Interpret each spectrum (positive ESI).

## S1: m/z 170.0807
72.0812 10 C4H10N+
79.0545 15 C6H7+
81.0701 9 C6H9+
95.0129 100 C5H3O2+
100.0758 18 C5H10NO+
107.0492 20 C7H7O+
110.0602 23 C6H8NO+
111.0442 14 C6H7O2+
124.0395 42 C6H6NO2+
124.0759 36 C7H10NO+
125.0599 10 C7H9O2+
135.0441 9 C8H7O2+
152.0708 22 C8H10NO2+
170.0810 27 C8H12NO3+ (precursor)
Call: Likely formula C8H11NO3 ([M+H]+, ion C8H12NO3+). RT 53 s.

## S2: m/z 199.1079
121.0761 47 C7H9N2+
125.0234 12 C6H5O3+
133.0760 9 C8H9N2+
135.0916 37 C8H11N2+
137.0709 10 C7H9N2O+
139.0867 16 C7H11N2O+
140.0707 100 C7H10NO2+
151.0867 9 C8H11N2O+
154.0864 12 C8H12NO2+
157.0974 41 C7H13N2O2+
163.0867 91 C9H11N2O+
181.0973 54 C9H13N2O2+
182.0813 9 C9H12NO3+
199.1078 93 C9H15N2O3+ (precursor)
Call: Likely formula C9H14N2O3 ([M+H]+, ion C9H15N2O3+). RT 34 s.
Ranked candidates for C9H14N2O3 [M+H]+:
  2-Methyl-3-(2',3',4'-trihydroxybutyl)pyrazine, Cc1nccnc1CC(O)C(O)CO, p=0.26
  4-(6-methylpyrazin-2-yl)butane-1,2,3-triol, Cc1cncc(CC(O)C(O)CO)n1, p=0.13
  none of these, p=0.61

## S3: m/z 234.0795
84.0810 27 C5H10N+
85.0286 10 C4H5O2+
86.9901 9 C3H3OS+
88.0395 15 C3H6NO2+
103.0214 7 C4H7OS+
105.0007 11 C3H5O2S+
122.0271 36 C3H8NO2S+
130.0864 25 C6H12NO2+
142.0687 15 C7H12NS+
164.0378 14 C5H10NO3S+
188.0741 100 C8H14NO2S+
189.0434 8
215.9966 7
234.0790 13 C9H16NO4S+ (precursor)
Call: Likely formula C9H15NO4S ([M+H]+, ion C9H16NO4S+). Likely class: Carboxylic acids and derivatives. RT 53 s.
Ranked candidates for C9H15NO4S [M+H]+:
  O=C(O)C(CS)NC1(C(=O)O)CCCC1 (in silico), p=0.14
  none of these, p=0.86

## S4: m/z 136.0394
56.9653 8
79.0181 9 C5H3O+
79.0545 10
80.0498 33 C5H6N+
81.0702 6
88.0234 7
91.0544 44
96.0445 12
107.0493 6
108.0445 50 C6H6NO+
109.0649 7
124.0395 24
126.0551 8
136.0395 100 C7H6NO2+ (precursor)
Call: Ion formula C7H6NO2+; adduct and structure open. RT 51 s.

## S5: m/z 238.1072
94.0652 6 C6H8N+
120.0810 7 C8H10N+
134.0602 6 C8H8NO+
136.0759 16 C8H10NO+
146.0602 17 C9H8NO+
146.0966 58 C10H12N+
148.1121 7 C10H14N+
174.0552 11 C10H8NO2+
175.1233 7
176.0707 13 C10H10NO2+
192.0662 11 C10H10NO3+
192.1020 100 C11H14NO2+
193.1336 9
238.1071 13 C12H16NO4+ (precursor)
Call: Likely formula C12H15NO4 ([M+H]+, ion C12H16NO4+). Likely class: Carboxylic acids and derivatives. RT 33 s.

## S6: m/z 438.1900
105.0337 27 C7H5O+
130.0654 19 C9H8N+
144.0810 50 C10H10N+
156.0811 79 C11H10N+
168.0813 20 C12H10N+
183.0919 71 C12H11N2+
184.0760 21 C12H10NO+
254.0339 16
258.1126 29 C15H16NO3+
259.1077 34 C14H15N2O3+
276.1230 23 C15H18NO4+
294.1338 19 C15H20NO5+
300.1339 100 C16H18N3O3+
438.1871 18 C20H28N3O8+ (precursor)
Call: Likely formula C20H27N3O8 ([M+H]+, ion C20H28N3O8+). RT 73 s.

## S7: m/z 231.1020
81.0702 12 C6H9+
83.0858 11 C6H11+
91.0542 9 C7H7+
93.0702 14 C7H9+
95.0857 23 C7H11+
111.0808 9 C7H11O+
113.0960 11
121.0647 8 C8H9O+
135.1172 19
137.0598 8 C8H9O2+
149.1329 9
177.1271 9
185.0964 100 C13H13O+
186.0894 15
Call: Likely formula C14H14O3 ([M+H]+, ion C14H15O3+). RT 24 s.

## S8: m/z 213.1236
61.0289 5 C2H5O2+
123.0917 8 C7H11N2+
135.0918 50 C8H11N2+
147.0918 6 C9H11N2+
149.0712 6 C8H9N2O+
149.1075 27 C9H13N2+
151.0868 8 C8H11N2O+
159.0919 4 C10H11N2+
165.1024 6 C9H13N2O+
167.0815 4 C8H11N2O2+
177.1024 67 C10H13N2O+
178.1057 3
195.1129 46 C10H15N2O2+
213.1235 100 C10H17N2O3+ (precursor)
Call: Likely formula C10H16N2O3 ([M+H]+, ion C10H17N2O3+). Likely class: Diazines. RT 36 s.
Ranked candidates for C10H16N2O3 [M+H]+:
  Cc1cnc(C)c(CC(O)C(O)CO)n1 (in silico), p=0.08
  4-(5,6-dimethylpyrazin-2-yl)butane-1,2,3-triol, Cc1ncc(CC(O)C(O)CO)nc1C, p=0.07
  Cc1cnc(CC(O)C(O)CO)c(C)n1 (in silico), p=0.04
  none of these, p=0.81

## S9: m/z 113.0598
67.0546 20 C5H7+
71.0495 100 C4H7O+
72.0811 14
113.0598 5 C6H9O2+ (precursor)
Call: Ion formula C6H9O2+; adduct and structure open. RT 63 s.

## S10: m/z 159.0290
55.0548 5
57.0341 5 C3H5O+
71.0132 8 C3H3O2+
83.0494 13
85.0286 100 C4H5O2+
113.0234 4 C5H5O3+
159.0291 26 C6H7O5+ (precursor)
Call: Ion formula C6H7O5+; adduct and structure open. RT 3 s.

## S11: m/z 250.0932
136.0619 100 C5H6N5+
137.0459 31 C5H5N4O+
250.0934 16 C10H12N5O3+ (precursor)
Call: Ion formula C10H12N5O3+; adduct and structure open. RT 39 s.
Ranked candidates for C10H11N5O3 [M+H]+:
  Nc1ncnc2c1ncn2C1OC(CO)C2OC21, p=0.07
  Nc1ncnc2c1ncn2C1OC(CO)C=C1O, p=0.06
  2-(6-aminopurin-9-yl)-5-methylideneoxolane-3,4-diol, C=C1OC(n2cnc3c(N)ncnc32)C(O)C1O, p=0.04
  none of these, p=0.83

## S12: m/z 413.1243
97.0285 24 C5H5O2+
130.0500 12 C5H8NO3+
136.0619 100 C5H6N5+
162.0222 7 C5H8NO3S+
200.0377 5 C8H10NO3S+
218.0486 4 C8H12NO4S+
Call: Likely formula C15H20N6O6S ([M+H]+, ion C15H21N6O6S+). Likely class: 5'-deoxyribonucleosides. RT 38 s.
Ranked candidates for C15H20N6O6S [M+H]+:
  CC(=O)NC(CSCC1OC(n2cnc3c(N)ncnc32)C(O)C1O)C(=O)O (in silico), p=0.22
  none of these, p=0.78

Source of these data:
Organism: Homo sapiens
Mass spectrometer: Q Exactive
Material: urine
Method: C18 positive ESI, Q Exactive
Extract: methanol
Clinical group: healthy
Title: Amerindians UrbanizationGradient
